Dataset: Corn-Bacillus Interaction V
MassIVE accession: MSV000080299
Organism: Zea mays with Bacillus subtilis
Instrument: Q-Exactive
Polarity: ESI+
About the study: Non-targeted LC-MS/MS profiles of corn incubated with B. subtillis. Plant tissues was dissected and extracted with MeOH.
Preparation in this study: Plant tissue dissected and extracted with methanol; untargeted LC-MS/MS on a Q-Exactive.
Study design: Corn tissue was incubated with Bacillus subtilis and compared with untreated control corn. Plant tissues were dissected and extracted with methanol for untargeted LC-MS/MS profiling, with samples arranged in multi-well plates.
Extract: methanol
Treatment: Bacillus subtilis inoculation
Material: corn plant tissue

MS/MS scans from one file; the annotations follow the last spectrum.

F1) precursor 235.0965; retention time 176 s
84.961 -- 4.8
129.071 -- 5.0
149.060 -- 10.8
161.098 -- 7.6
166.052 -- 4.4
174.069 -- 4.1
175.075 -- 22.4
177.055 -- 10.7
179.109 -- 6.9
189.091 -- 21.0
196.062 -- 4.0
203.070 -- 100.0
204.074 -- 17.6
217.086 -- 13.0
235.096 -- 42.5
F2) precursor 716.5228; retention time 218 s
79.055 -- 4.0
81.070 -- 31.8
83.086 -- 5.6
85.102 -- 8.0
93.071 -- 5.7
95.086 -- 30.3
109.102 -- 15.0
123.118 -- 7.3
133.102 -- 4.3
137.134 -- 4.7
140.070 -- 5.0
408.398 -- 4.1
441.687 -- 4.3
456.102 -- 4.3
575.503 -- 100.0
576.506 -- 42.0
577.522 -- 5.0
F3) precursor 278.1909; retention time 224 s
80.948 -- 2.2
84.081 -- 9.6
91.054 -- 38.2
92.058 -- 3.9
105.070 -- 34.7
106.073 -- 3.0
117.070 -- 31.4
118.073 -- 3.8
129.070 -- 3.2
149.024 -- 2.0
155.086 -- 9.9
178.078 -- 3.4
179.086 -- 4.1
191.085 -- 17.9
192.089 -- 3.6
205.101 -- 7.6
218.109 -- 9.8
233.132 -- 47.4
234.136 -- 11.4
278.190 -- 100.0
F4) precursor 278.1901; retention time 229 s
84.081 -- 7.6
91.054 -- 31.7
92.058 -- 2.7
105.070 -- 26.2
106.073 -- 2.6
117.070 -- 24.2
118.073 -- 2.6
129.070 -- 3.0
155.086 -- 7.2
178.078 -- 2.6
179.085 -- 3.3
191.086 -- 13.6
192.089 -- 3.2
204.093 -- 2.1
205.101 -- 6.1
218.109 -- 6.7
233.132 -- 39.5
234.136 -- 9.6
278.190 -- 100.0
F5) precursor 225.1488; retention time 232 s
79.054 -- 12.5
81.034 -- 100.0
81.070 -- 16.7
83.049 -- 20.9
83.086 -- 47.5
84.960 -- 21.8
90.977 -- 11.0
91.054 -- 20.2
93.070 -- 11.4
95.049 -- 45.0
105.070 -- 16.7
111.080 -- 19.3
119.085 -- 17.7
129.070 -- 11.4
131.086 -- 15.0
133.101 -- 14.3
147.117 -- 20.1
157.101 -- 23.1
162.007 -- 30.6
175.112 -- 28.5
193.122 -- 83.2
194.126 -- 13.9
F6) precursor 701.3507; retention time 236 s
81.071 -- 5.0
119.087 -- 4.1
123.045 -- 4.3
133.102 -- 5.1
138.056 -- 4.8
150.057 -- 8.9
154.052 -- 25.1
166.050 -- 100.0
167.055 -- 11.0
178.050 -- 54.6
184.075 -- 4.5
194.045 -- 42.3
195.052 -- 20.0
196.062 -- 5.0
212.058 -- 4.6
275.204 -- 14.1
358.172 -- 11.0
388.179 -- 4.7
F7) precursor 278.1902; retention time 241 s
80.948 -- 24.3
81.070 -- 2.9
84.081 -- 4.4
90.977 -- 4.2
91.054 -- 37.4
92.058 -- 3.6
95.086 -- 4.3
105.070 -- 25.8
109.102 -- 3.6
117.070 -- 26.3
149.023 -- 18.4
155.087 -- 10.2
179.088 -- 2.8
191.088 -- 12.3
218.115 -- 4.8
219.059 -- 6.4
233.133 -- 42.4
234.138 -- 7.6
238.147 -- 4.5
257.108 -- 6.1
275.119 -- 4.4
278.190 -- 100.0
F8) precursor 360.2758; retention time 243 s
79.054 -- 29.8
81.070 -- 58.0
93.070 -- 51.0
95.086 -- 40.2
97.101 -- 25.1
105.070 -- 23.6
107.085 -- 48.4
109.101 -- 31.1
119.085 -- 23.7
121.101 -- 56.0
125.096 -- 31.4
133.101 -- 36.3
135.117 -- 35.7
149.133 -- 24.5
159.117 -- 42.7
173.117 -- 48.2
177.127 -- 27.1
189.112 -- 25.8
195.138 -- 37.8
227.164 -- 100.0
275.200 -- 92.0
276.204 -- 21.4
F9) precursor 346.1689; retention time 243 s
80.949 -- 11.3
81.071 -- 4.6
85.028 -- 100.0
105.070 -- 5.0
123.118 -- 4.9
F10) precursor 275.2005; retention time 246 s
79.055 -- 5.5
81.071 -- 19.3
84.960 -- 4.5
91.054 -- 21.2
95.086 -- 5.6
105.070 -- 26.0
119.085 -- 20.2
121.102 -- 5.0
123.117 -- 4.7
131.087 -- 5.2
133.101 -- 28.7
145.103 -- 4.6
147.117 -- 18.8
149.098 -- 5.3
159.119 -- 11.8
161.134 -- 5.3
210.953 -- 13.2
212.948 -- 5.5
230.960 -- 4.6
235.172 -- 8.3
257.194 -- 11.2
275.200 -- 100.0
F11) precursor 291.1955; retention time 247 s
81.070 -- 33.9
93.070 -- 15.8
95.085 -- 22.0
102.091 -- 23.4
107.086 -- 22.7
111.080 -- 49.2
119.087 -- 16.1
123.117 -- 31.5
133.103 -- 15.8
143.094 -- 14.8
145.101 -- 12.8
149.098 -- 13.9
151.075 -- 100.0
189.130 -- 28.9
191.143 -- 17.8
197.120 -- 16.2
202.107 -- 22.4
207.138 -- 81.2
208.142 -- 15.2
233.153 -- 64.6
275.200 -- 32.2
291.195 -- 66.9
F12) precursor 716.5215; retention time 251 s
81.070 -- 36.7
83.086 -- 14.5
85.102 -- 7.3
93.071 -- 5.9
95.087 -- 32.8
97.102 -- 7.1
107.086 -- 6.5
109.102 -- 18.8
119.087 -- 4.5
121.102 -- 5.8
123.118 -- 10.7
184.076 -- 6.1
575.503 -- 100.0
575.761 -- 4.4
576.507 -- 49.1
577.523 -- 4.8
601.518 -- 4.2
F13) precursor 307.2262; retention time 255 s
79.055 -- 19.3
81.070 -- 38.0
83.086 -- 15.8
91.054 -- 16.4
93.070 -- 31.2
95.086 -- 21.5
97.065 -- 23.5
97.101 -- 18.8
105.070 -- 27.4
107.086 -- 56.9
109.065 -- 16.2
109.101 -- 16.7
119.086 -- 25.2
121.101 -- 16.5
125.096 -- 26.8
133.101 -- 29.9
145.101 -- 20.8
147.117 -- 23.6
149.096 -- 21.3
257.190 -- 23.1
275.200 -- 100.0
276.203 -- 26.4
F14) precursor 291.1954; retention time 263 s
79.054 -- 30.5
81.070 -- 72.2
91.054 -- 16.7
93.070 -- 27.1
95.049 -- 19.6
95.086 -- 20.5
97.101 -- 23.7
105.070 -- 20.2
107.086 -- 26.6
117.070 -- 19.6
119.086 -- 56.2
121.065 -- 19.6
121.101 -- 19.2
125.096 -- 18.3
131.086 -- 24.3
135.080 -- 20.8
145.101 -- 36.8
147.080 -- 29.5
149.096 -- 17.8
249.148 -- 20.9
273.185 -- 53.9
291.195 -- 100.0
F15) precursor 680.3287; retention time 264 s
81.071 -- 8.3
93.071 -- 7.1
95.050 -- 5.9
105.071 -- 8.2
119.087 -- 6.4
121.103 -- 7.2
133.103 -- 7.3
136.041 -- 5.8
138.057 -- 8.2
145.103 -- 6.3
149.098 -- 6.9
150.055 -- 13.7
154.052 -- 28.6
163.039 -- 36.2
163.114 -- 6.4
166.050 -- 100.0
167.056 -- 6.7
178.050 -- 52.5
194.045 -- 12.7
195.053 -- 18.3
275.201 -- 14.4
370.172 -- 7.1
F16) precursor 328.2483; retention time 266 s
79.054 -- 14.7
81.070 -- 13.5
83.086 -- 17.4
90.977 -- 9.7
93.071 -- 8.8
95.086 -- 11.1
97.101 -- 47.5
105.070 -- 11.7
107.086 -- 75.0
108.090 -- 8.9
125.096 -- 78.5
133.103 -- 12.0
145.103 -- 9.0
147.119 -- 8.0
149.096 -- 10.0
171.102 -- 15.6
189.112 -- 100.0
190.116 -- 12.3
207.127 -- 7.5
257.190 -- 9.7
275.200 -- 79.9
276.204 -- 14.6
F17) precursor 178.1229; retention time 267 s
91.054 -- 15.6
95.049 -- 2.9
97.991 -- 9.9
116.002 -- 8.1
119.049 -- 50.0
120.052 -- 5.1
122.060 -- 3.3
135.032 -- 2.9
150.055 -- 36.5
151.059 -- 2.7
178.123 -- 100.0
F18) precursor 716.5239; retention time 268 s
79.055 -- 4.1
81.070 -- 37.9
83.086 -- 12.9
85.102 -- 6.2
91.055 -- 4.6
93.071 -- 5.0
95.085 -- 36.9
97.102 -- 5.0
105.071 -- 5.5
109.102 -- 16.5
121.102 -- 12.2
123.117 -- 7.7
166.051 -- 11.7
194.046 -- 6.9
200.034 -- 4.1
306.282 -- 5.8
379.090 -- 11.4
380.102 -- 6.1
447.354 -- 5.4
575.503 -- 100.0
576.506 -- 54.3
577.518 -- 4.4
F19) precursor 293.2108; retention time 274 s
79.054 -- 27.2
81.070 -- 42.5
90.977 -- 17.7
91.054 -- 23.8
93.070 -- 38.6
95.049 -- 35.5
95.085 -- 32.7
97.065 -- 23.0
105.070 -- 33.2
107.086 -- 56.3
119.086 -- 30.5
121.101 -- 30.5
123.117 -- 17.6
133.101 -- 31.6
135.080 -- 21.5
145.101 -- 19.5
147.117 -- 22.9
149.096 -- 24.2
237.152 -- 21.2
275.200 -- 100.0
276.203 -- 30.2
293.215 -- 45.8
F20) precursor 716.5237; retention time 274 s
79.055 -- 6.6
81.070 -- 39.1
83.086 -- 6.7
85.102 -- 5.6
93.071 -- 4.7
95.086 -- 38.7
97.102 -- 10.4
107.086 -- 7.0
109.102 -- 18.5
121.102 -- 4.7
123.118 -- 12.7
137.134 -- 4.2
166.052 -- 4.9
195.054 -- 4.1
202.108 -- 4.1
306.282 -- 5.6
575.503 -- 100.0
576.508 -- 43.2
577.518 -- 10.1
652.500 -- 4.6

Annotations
F1 (235.0965): Ion C13H15O4+, likely [M+H]+ of C13H14O4; structure open. (p = 0.92).
Annotated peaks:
  149.060 C9H9O2+
  175.075 C11H11O2+
  177.055 C10H9O3+
  189.091 C12H13O2+
  203.070 C12H11O3+
  217.086 C13H13O3+
  235.096 C13H15O4+ precursor
F2 (716.5228): phosphatidylethanolamine; PE 34:2; C39H74NO8P; [M+H]+. Sum composition; the individual chains are not resolved.
Annotated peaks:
  79.055 C6H7+
  81.070 C6H9+
  83.086 C6H11+
  85.102 C6H13+
  93.071 C7H9+
  95.086 C7H11+
  123.118 C9H15+
  575.503 C37H67O4+
  577.522 C37H69O4+
F3 (278.1909): Composition C20H24N+; not identified further. Class: Dibenzocycloheptenes.
Annotated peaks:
  84.081 C5H10N+
  91.054 C7H7+
  105.070 C8H9+
  117.070 C9H9+
  129.070 C10H9+
  155.086 C12H11+
  179.086 C14H11+
  191.085 C15H11+
  205.101 C16H13+
  218.109 C17H14+•
  233.132 C18H17+
  278.190 C20H24N+ precursor
F4 (278.1901): Amitriptyline, C20H23N, [M+H]+, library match (level 2). SMILES CN(C)CCC=C1c2ccccc2CCc2ccccc21. Compound class: Dibenzocycloheptenes.
Annotated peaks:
  84.081 C5H10N+
  91.054 C7H7+ benzyl/tropylium
  105.070 C8H9+
  117.070 C9H9+
  129.070 C10H9+
  155.086 C12H11+
  179.085 C14H11+
  191.086 C15H11+
  205.101 C16H13+ from *C=C1c2ccccc2CCc2ccccc21
  218.109 C17H14+•
  233.132 C18H17+
  278.190 C20H24N+ precursor
F5 (225.1488): Ion C13H21O3+, likely [M+H]+ of C13H20O3; structure open. (p = 0.99).
Annotated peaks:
  79.054 C6H7+
  81.034 C5H5O+
  81.070 C6H9+
  83.049 C5H7O+
  83.086 C6H11+
  91.054 C7H7+
  93.070 C7H9+
  95.049 C6H7O+
  105.070 C8H9+
  111.080 C7H11O+
  119.085 C9H11+
  129.070 C10H9+
  131.086 C10H11+
  133.101 C10H13+
  147.117 C11H15+
  157.101 C12H13+
  175.112 C12H15O+
  193.122 C12H17O2+
Structure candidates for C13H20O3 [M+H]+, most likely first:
  0.35 methyl 8-(furan-2-yl)octanoate, COC(=O)CCCCCCCc1ccco1
  0.65 other
F6 (701.3507): Unassigned.
F7 (278.1902): Composition C20H24N+; not identified further. Class: Dibenzocycloheptenes.
Annotated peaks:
  81.070 C6H9+
  84.081 C5H10N+
  91.054 C7H7+
  95.086 C7H11+
  105.070 C8H9+
  109.102 C8H13+
  117.070 C9H9+
  233.133 C18H17+
  278.190 C20H24N+ precursor
F8 (360.2758): Ion C19H38NO5+, likely [M+NH4]+ of C19H34O5; structure open. (p = 0.92).
Annotated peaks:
  79.054 C6H7+
  81.070 C6H9+
  93.070 C7H9+
  95.086 C7H11+
  97.101 C7H13+
  105.070 C8H9+
  107.085 C8H11+
  109.101 C8H13+
  119.085 C9H11+
  121.101 C9H13+
  125.096 C8H13O+
  133.101 C10H13+
  135.117 C10H15+
  149.133 C11H17+
  159.117 C12H15+
  173.117 C9H17O3+
  177.127 C12H17O+
  189.112 C9H17O4+
  195.138 C12H19O2+
  227.164 C13H23O3+
  275.200 C18H27O2+
F9 (346.1689): Unknown.
F10 (275.2005): Composition C18H27O2+; not identified further.
Annotated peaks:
  79.055 C6H7+
  81.071 C6H9+
  91.054 C7H7+
  95.086 C7H11+
  105.070 C8H9+
  119.085 C9H11+
  123.117 C9H15+
  133.101 C10H13+
  147.117 C11H15+
  275.200 C18H27O2+ precursor
F11 (291.1955): Composition C18H27O3+; not identified further. (p = 0.99).
Annotated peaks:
  81.070 C6H9+
  93.070 C7H9+
  95.085 C7H11+
  107.086 C8H11+
  111.080 C7H11O+
  123.117 C9H15+
  145.101 C11H13+
  151.075 C9H11O2+
  191.143 C13H19O+
  207.138 C13H19O2+
  233.153 C15H21O2+
  291.195 C18H27O3+ precursor
F12 (716.5215): Composition C39H75NO8P+; not identified further.
Annotated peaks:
  81.070 C6H9+
  83.086 C6H11+
  85.102 C6H13+
  93.071 C7H9+
  97.102 C7H13+
  107.086 C8H11+
  121.102 C9H13+
  123.118 C9H15+
  184.076 C12H10NO+
  575.503 C37H67O4+
F13 (307.2262): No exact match. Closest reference: FA 18:2;O3 ([M+H-2H2O]+ 293.2111), shifted by +14.0157 (+CH2). That gives C19H31O3+. Most simply one more CH2 (methylated form or homolog), position undetermined. The formula is firmer than the structure.
Annotated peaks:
  79.055 C6H7+
  81.070 C6H9+
  83.086 C6H11+
  91.054 C7H7+
  93.070 C7H9+
  95.086 C7H11+
  97.065 C6H9O+
  97.101 C7H13+
  105.070 C8H9+
  107.086 C8H11+
  109.065 C7H9O+
  109.101 C8H13+
  119.086 C9H11+
  121.101 C9H13+
  125.096 C8H13O+
  133.101 C10H13+
  145.101 C11H13+
  147.117 C11H15+
  149.096 C10H13O+
  257.190 C18H25O+
  275.200 C18H27O2+
F14 (291.1954): Composition C18H27O3+; not identified further.
Annotated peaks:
  79.054 C6H7+
  81.070 C6H9+
  91.054 C7H7+
  93.070 C7H9+
  95.049 C6H7O+
  95.086 C7H11+
  97.101 C7H13+
  105.070 C8H9+
  107.086 C8H11+
  117.070 C9H9+
  119.086 C9H11+
  121.065 C8H9O+
  121.101 C9H13+
  125.096 C8H13O+
  131.086 C10H11+
  135.080 C9H11O+
  145.101 C11H13+
  147.080 C10H11O+
  149.096 C10H13O+
  249.148 C15H21O3+
  273.185 C18H25O2+
  291.195 C18H27O3+ precursor
F15 (680.3287): Unknown.
F16 (328.2483): Ion C18H34NO4+, likely [M+NH4]+ of C18H30O4; structure open. (p = 0.95).
Annotated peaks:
  79.054 C6H7+
  81.070 C6H9+
  83.086 C6H11+
  93.071 C7H9+
  95.086 C7H11+
  97.101 C7H13+
  105.070 C8H9+
  107.086 C8H11+
  125.096 C8H13O+
  149.096 C10H13O+
  171.102 C9H15O3+
  189.112 C9H17O4+
  257.190 C18H25O+
  275.200 C18H27O2+
F17 (178.1229): Composition C11H16NO+; not identified further. (p = 0.96).
Annotated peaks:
  91.054 C7H7+
  95.049 C6H7O+
  119.049 C8H7O+
  122.060 C7H8NO+
  178.123 C11H16NO+ precursor
F18 (716.5239): Level 3: PE 34:2 | C39H74NO8P | [M+H]+. Sum composition; the individual chains are not resolved.
Annotated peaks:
  79.055 C6H7+
  81.070 C6H9+
  83.086 C6H11+
  85.102 C6H13+
  91.055 C7H7+
  93.071 C7H9+
  95.085 C7H11+
  97.102 C7H13+
  105.071 C8H9+
  109.102 C8H13+
  123.117 C9H15+
  166.051 C8H8NO3+
  200.034 C11H6NO3+
  575.503 C37H67O4+
  577.518 C37H69O4+
F19 (293.2108): Composition C18H29O3+; not identified further.
Annotated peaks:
  79.054 C6H7+
  81.070 C6H9+
  91.054 C7H7+
  93.070 C7H9+
  95.049 C6H7O+
  95.085 C7H11+
  97.065 C6H9O+
  105.070 C8H9+
  107.086 C8H11+
  119.086 C9H11+
  121.101 C9H13+
  123.117 C9H15+
  133.101 C10H13+
  135.080 C9H11O+
  145.101 C11H13+
  147.117 C11H15+
  149.096 C10H13O+
  275.200 C18H27O2+
F20 (716.5237): Lipid: PE 34:2 (C39H74NO8P, [M+H]+). Sum composition; the individual chains are not resolved.
Annotated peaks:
  79.055 C6H7+
  81.070 C6H9+
  83.086 C6H11+
  85.102 C6H13+
  93.071 C7H9+
  95.086 C7H11+
  97.102 C7H13+
  107.086 C8H11+
  121.102 C9H13+
  202.108 C9H16NO4+
  575.503 C37H67O4+
  577.518 C37H69O4+
